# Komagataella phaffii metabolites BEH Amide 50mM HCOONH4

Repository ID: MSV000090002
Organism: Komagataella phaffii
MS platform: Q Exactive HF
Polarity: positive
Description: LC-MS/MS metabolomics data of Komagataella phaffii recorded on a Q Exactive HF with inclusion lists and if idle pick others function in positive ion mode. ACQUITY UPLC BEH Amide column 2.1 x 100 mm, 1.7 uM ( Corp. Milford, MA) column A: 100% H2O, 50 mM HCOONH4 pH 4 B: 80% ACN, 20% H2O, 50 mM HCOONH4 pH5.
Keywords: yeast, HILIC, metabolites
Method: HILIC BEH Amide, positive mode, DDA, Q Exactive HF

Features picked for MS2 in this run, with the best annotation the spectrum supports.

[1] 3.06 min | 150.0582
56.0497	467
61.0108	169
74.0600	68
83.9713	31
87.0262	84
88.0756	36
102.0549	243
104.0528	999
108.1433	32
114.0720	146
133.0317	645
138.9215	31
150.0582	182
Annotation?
[M+H]+, C5H11NO2S, CSCCC(N)C(=O)O, Methionine [level 2].
Fragment ions: 150.0582 C5H12NO2S+ precursor; 133.0317 C5H9O2S+ (loss of NH3); 104.0528 C4H10NS+ (loss of CH2O2); 102.0549 C4H8NO2+ (loss of CH4S); 87.0262 C4H7S+ (loss of CH5NO2); 74.0600 C3H8NO+ (loss of C2H4OS); 61.0108 C2H5S+ (loss of C3H7NO2); 56.0497 C3H6N+ (loss of C2H6O2S)

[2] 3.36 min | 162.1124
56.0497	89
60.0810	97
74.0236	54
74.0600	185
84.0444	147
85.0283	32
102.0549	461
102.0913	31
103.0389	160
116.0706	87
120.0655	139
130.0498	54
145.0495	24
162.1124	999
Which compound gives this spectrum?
Composition C7H16NO3+; not identified further. Estimated probability 1.00.
Fragment ions: 162.1124 C7H16NO3+ precursor; 120.0655 C4H10NO3+ (loss of C3H6); 116.0706 C5H10NO2+ (loss of C2H6O); 103.0389 C4H7O3+ (loss of C3H9N); 102.0913 C5H12NO+ (loss of C2H4O2); 102.0549 C4H8NO2+ (loss of C3H8O); 85.0283 C4H5O2+ (loss of C3H11NO); 84.0444 C4H6NO+ (loss of C3H10O2); 74.0600 C3H8NO+ (loss of C4H8O2); 74.0236 C2H4NO2+ (loss of C5H12O); 60.0810 C3H10N+; 56.0497 C3H6N+

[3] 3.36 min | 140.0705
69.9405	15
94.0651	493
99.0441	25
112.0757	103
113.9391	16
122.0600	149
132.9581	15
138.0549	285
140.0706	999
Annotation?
Composition C7H10NO2+; not identified further. Estimated probability 1.00.
Fragment ions: 140.0706 C7H10NO2+ precursor; 122.0600 C7H8NO+ (loss of H2O); 112.0757 C6H10NO+ (loss of CO); 99.0441 C5H7O2+ (loss of C2H3N); 94.0651 C6H8N+ (loss of CH2O2)

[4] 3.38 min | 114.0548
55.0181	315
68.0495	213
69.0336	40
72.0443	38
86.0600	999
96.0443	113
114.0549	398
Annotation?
Composition C5H8NO2+; not identified further. Estimated probability 1.00.
Possible structures (probability): 5-aminolevulinic acid, NCC(=O)CCC(=O)O as [M+H-H2O]+ (0.22); N=C1CCCC(=O)O1 as [M+H]+ (in silico) (0.08); Glutarimide, O=C1CCCC(=O)N1 as [M+H]+ (0.07); not listed (0.63)
Fragment ions: 114.0549 C5H8NO2+ precursor; 96.0443 C5H6NO+ (loss of H2O); 86.0600 C4H8NO+ (loss of CO); 68.0495 C4H6N+ (loss of CH2O2); 55.0181 C3H3O+ (loss of C2H5NO)

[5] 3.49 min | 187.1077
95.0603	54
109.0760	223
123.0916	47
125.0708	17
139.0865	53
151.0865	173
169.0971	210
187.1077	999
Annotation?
Ion C8H15N2O3+, likely [M+H]+ of C8H14N2O3; structure open. Likely class: Azoles. Estimated probability 0.92.
Fragment ions: 187.1077 C8H15N2O3+ precursor; 169.0971 C8H13N2O2+ (loss of H2O); 151.0865 C8H11N2O+ (loss of 2 H2O); 139.0865 C7H11N2O+ (loss of CH4O2); 125.0708 C6H9N2O+ (loss of C2H6O2); 123.0916 C7H11N2+ (loss of CH2O2 + H2O); 109.0760 C6H9N2+ (loss of C2H6O3); 95.0603 C5H7N2+ (loss of C3H8O3)

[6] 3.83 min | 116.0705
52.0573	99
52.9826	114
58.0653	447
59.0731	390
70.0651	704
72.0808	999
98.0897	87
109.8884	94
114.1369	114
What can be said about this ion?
Composition C5H10NO2+; not identified further. Estimated probability 1.00.
Possible structures for C5H10NO2 [M]+ (probability): C[N+](C)(C)C(=O)C=O (in silico) (0.09); C[N+](C)(C)C1OC1=O (in silico) (0.03); not listed (0.88)
Fragment ions: 72.0808 C4H10N+ (loss of CO2); 70.0651 C4H8N+ (loss of CH2O2); 58.0653 C3H8N+ (loss of C2H2O2)

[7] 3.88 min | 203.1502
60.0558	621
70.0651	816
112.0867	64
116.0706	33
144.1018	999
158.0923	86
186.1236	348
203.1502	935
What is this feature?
Ion C8H19N4O2+, likely [M+H]+ of C8H18N4O2; structure open. Estimated probability 0.85.
Possible structures for C8H18N4O2 [M+H]+ (probability): Arginine ethyl ester, CCOC(=O)C(N)CCCNC(=N)N (0.26); not listed (0.74)
Fragment ions: 203.1502 C8H19N4O2+ precursor; 186.1236 C8H16N3O2+ (loss of NH3); 158.0923 C6H12N3O2+ (loss of C2H7N); 144.1018 C7H14NO2+ (loss of CH5N3); 112.0867 C5H10N3+ (loss of C3H9NO2); 70.0651 C4H8N+

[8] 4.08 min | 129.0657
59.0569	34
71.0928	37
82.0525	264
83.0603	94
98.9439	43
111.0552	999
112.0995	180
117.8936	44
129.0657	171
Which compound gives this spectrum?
Ion C5H9N2O2+, likely [M+H]+ of C5H8N2O2; structure open. Estimated probability 0.95.
Possible structures for C5H8N2O2 [M+H]+ (probability): 2-(1H-imidazol-5-yl)ethane-1,1-diol, OC(O)Cc1cnc[nH]1 (0.48); 1-(1H-imidazol-5-yl)ethane-1,2-diol, OCC(O)c1cnc[nH]1 (0.16); [4-(hydroxymethyl)-1H-imidazol-5-yl]methanol, OCc1nc[nH]c1CO (0.04); not listed (0.32)
Fragment ions: 129.0657 C5H9N2O2+ precursor; 111.0552 C5H7N2O+ (loss of H2O); 83.0603 C4H7N2+ (loss of CH2O2)

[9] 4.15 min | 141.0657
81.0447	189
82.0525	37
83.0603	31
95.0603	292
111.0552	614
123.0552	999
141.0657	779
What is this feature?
Composition C6H9N2O2+; not identified further. Estimated probability 1.00.
Fragment ions: 141.0657 C6H9N2O2+ precursor; 123.0552 C6H7N2O+ (loss of H2O); 111.0552 C5H7N2O+ (loss of CH2O); 95.0603 C5H7N2+ (loss of CH2O2); 81.0447 C4H5N2+ (loss of C2H4O2)

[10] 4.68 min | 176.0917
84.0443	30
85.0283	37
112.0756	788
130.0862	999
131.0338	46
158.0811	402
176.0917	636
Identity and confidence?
C7H13NO4, [M+H]+, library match (level 2). SMILES CCNC(CCC(=O)O)C(=O)O.
Fragment ions: 176.0917 C7H14NO4+ precursor; 158.0811 C7H12NO3+ (loss of H2O); 131.0338 C5H7O4+ (loss of C2H7N); 130.0862 C6H12NO2+ (loss of CH2O2); 112.0756 C6H10NO+ (loss of CH2O2 + H2O); 85.0283 C4H5O2+ (loss of C3H9NO2); 84.0443 C4H6NO+ (loss of C3H8O3)

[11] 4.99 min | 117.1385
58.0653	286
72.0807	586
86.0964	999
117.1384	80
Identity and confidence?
Ion C6H17N2+, likely [M+H]+ of C6H16N2; structure open. Likely class: Organonitrogen compounds. Estimated probability 0.99.
Possible structures for C6H16N2 [M+H]+ (probability): N,N',N'-trimethylpropane-1,3-diamine, CNCCCN(C)C (0.11); not listed (0.89)
Fragment ions: 117.1384 C6H17N2+ precursor; 86.0964 C5H12N+ (loss of CH5N); 72.0807 C4H10N+ (loss of C2H7N); 58.0653 C3H8N+ (loss of C3H9N)

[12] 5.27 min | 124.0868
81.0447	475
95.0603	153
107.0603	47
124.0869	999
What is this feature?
Composition C6H10N3+; not identified further. Estimated probability 1.00.
Fragment ions: 124.0869 C6H10N3+ precursor; 107.0603 C6H7N2+ (loss of NH3); 95.0603 C5H7N2+ (loss of CH3N); 81.0447 C4H5N2+ (loss of C2H5N)

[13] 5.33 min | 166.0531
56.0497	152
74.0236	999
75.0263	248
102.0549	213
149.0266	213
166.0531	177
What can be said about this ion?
Level 2: Methionine sulfoxide | C5H11NO3S | [M+H]+ | CS(=O)CCC(N)C(=O)O.
Fragment ions: 166.0531 C5H12NO3S+ precursor; 149.0266 C5H9O3S+ (loss of NH3); 102.0549 C4H8NO2+ (*CCC(N)C(=O)O); 74.0236 C2H4NO2+ (loss of C3H8OS); 56.0497 C3H6N+

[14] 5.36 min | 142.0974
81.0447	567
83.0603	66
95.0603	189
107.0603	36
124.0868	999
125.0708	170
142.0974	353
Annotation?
Histidinol, C6H11N3O, [M+H]+, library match (level 2). SMILES NC(CO)Cc1cnc[nH]1.
Fragment ions: 142.0974 C6H12N3O+ precursor; 125.0708 C6H9N2O+ (loss of NH3); 124.0868 C6H10N3+ (loss of H2O); 107.0603 C6H7N2+ (loss of H2O + NH3); 95.0603 C5H7N2+ (loss of CH5NO); 83.0603 C4H7N2+ (*Cc1cnc[nH]1); 81.0447 C4H5N2+ (*Cc1cnc[nH]1)

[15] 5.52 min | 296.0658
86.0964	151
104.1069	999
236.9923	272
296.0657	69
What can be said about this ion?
C8H20NO6P, seen as [M+K]+; assigned to Glycero-3-phosphocholine, C[N+](C)(C)CCOP(=O)([O-])OCC(O)CO. Likely class: Glycerophospholipids. Estimated probability 0.94.
Possible structures for C8H20NO6P [M+K]+ (probability): Glycero-3-phosphocholine, C[N+](C)(C)CCOP(=O)([O-])OCC(O)CO (0.94); not listed (0.06)
Fragment ions: 296.0657 C8H20KNO6P+ precursor; 236.9923 C5H11KO6P+ (*CCOP(=O)([O-])OCC(O)CO); 104.1069 C5H14NO+ choline; 86.0964 C5H12N+

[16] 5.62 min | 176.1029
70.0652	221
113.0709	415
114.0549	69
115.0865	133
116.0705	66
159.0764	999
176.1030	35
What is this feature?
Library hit: Citrulline; C6H13N3O3; [M+H]+; NC(=O)NCCCC(N)C(=O)O. Class: Organic acids and derivatives > Carboxylic acids and derivatives.
Fragment ions: 176.1030 C6H14N3O3+ precursor; 159.0764 C6H11N2O3+ (loss of NH3); 116.0705 C5H10NO2+ (*CCCC(N)C(=O)O); 115.0865 C5H11N2O+ (loss of CH3NO2); 114.0549 C5H8NO2+ (loss of CH6N2O); 113.0709 C5H9N2O+ (loss of CH5NO2); 70.0652 C4H8N+

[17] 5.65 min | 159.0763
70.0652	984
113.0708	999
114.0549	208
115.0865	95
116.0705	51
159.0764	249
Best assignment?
Composition C6H11N2O3+; not identified further. Likely class: Carboxylic acids and derivatives. Estimated probability 1.00. May be an in-source fragment of 16.
Fragment ions: 159.0764 C6H11N2O3+ precursor; 116.0705 C5H10NO2+ (loss of HNCO); 115.0865 C5H11N2O+ (loss of CO2); 114.0549 C5H8NO2+ (loss of CH3NO); 113.0708 C5H9N2O+ (loss of CH2O2); 70.0652 C4H8N+ (loss of C2H3NO3)

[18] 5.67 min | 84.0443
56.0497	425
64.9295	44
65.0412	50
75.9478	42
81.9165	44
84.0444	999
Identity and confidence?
Composition C4H6NO+; not identified further. Possibly formed in the source. Estimated probability 0.97.
Fragment ions: 84.0444 C4H6NO+ precursor; 56.0497 C3H6N+ (loss of CO)

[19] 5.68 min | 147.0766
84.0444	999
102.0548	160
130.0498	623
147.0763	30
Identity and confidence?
C5H10N2O3, seen as [M+H]+; assigned to Glutamine, NC(=O)CCC(N)C(=O)O. Likely class: Carboxylic acids and derivatives. Estimated probability 0.91.
Possible structures for C5H10N2O3 [M+H]+ (probability): Glutamine, NC(=O)CCC(N)C(=O)O (0.91); not listed (0.09)
Fragment ions: 147.0763 C5H11N2O3+ precursor; 130.0498 C5H8NO3+ (loss of NH3); 102.0548 C4H8NO2+ (loss of CH3NO); 84.0444 C4H6NO+ (loss of CH5NO2)

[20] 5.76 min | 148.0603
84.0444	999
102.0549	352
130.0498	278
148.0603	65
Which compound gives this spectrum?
[M+H]+, C5H9NO4, NC(CCC(=O)O)C(=O)O, glutamic acid [level 2].
Fragment ions: 148.0603 C5H10NO4+ precursor; 130.0498 C5H8NO3+ (loss of H2O); 102.0549 C4H8NO2+ (loss of CH2O2); 84.0444 C4H6NO+ (loss of CH2O2 + H2O)

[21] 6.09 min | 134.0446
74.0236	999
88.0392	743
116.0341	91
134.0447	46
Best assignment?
C4H7NO4, seen as [M+H]+; assigned to Aspartic acid, NC(CC(=O)O)C(=O)O. Likely class: Carboxylic acids and derivatives. Estimated probability 0.97.
Possible structures for C4H7NO4 [M+H]+ (probability): Aspartic acid, NC(CC(=O)O)C(=O)O (0.97); not listed (0.03)
Fragment ions: 134.0447 C4H8NO4+ precursor; 116.0341 C4H6NO3+ (loss of H2O); 88.0392 C3H6NO2+ (loss of CH2O2); 74.0236 C2H4NO2+ (loss of C2H4O2)

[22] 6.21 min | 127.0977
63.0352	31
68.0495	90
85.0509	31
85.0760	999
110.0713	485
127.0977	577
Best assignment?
Ion C5H11N4+, likely [M+H]+ of C5H10N4; structure open. Likely class: Organonitrogen compounds. Estimated probability 0.87.
Possible structures for C5H10N4 [M+H]+ (probability): 2-(3-cyanopropyl)guanidine, N#CCCCN=C(N)N (0.49); 5,6-dihydro-1H-pyridazine-2-carboximidamide, N=C(N)N1C=CCCN1 (0.04); not listed (0.47)
Fragment ions: 127.0977 C5H11N4+ precursor; 110.0713 C5H8N3+ (loss of NH3); 85.0760 C4H9N2+ (loss of CH2N2); 68.0495 C4H6N+ (loss of CH5N3)

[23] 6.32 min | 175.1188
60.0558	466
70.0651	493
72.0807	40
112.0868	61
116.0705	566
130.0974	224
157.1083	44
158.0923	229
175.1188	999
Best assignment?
Arginine, C6H14N4O2, [M+H]+, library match (level 2). SMILES N=C(N)NCCCC(N)C(=O)O. Class: Organic acids and derivatives / Carboxylic acids and derivatives.
Fragment ions: 175.1188 C6H15N4O2+ precursor; 158.0923 C6H12N3O2+ (loss of NH3); 157.1083 C6H13N4O+ (loss of H2O); 130.0974 C5H12N3O+ (loss of CH3NO); 116.0705 C5H10NO2+ (*CCCC(N)C(=O)O); 112.0868 C5H10N3+ (loss of CH5NO2); 72.0807 C4H10N+; 70.0651 C4H8N+

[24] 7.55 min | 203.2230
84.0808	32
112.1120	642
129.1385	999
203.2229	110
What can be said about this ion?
C10H26N4, seen as [M+H]+. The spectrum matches Spermine, NCCCNCCCCNCCCN (MSI level 2). No standard was run, so an isomer is possible. Compound class: Organic nitrogen compounds > Organonitrogen compounds.
Fragment ions: 203.2229 C10H27N4+ precursor; 129.1385 C7H17N2+ (*CCCCNCCCN); 84.0808 C5H10N+
